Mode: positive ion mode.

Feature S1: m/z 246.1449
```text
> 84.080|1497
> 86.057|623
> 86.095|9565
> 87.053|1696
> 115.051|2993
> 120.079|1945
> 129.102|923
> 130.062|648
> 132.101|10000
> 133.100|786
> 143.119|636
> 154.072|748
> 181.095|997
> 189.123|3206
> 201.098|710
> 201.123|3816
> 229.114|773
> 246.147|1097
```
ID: Fragments: 132.101 C6H14NO2+, 86.095 C5H12N+. Likely formula C10H19N3O4 ([M+H]+, ion C10H20N3O4+). Class: Carboxylic acids and derivatives. It comes off at 41 s.
Possible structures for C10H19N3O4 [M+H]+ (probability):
Gly-Gly-Leu, CC(C)CC(NC(=O)CNC(=O)CN)C(=O)O, p=0.39
Gly-Gly-Ile, CCC(C)C(NC(=O)CNC(=O)CN)C(=O)O, p=0.06
something else, p=0.55

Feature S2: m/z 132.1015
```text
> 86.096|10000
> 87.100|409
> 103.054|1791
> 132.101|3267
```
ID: Likely formula C6H13NO2 ([M+H]+, ion C6H14NO2+). It comes off at 32 s.
Possible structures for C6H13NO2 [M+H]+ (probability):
Leucine, CC(C)CC(N)C(=O)O, p=0.29
something else, p=0.71

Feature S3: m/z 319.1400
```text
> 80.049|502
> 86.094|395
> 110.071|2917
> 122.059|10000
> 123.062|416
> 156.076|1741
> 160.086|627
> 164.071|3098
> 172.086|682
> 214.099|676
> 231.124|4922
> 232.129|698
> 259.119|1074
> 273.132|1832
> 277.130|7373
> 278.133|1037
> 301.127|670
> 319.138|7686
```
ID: Peaks explained: 273.132 C14H17N4O2+, 231.124 C12H15N4O+, 164.071 C9H10NO2+, 156.076 C6H10N3O2+, 122.059 C7H8NO+, 110.071 C5H8N3+. Likely formula C15H18N4O4 ([M+H]+, ion C15H19N4O4+). Class: Carboxylic acids and derivatives. It comes off at 77 s.
Possible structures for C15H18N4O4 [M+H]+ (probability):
CC(=O)c1cccn1CCC(=O)NC(Cc1cnc[nH]1)C(=O)O (in silico), p=0.17
something else, p=0.83

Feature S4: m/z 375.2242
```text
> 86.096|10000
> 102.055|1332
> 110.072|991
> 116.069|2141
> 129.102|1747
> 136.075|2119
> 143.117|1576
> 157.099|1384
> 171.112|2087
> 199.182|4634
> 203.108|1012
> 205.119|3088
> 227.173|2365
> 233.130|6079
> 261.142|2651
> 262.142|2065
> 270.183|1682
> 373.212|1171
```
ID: Assigned ions: 261.142 C11H21N2O5+, 86.096 C5H12N+. Likely formula C16H30N4O6 ([M+H]+, ion C16H31N4O6+). It comes off at 66 s.

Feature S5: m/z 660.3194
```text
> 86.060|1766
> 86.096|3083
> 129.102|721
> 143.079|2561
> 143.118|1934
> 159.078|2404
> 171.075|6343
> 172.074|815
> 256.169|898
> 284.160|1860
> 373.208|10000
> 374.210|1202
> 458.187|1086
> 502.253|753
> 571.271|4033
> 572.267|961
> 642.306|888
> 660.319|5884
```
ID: Likely formula C27H45N7O12 ([M+H]+, ion C27H46N7O12+). It comes off at 79 s.

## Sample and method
Species named by the depositors: Homo sapiens
Instrument: maXis
Extract: SPE, 100% methanol elution
Method: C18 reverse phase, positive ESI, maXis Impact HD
Material: culture supernatant
Medium: reinforced clostridial medium
Setting: aerobic
Strain: Actinomyces odontolyticus F0309
Data set: HMP cultures full set
Keywords: bacteria, cultures, gut
Repository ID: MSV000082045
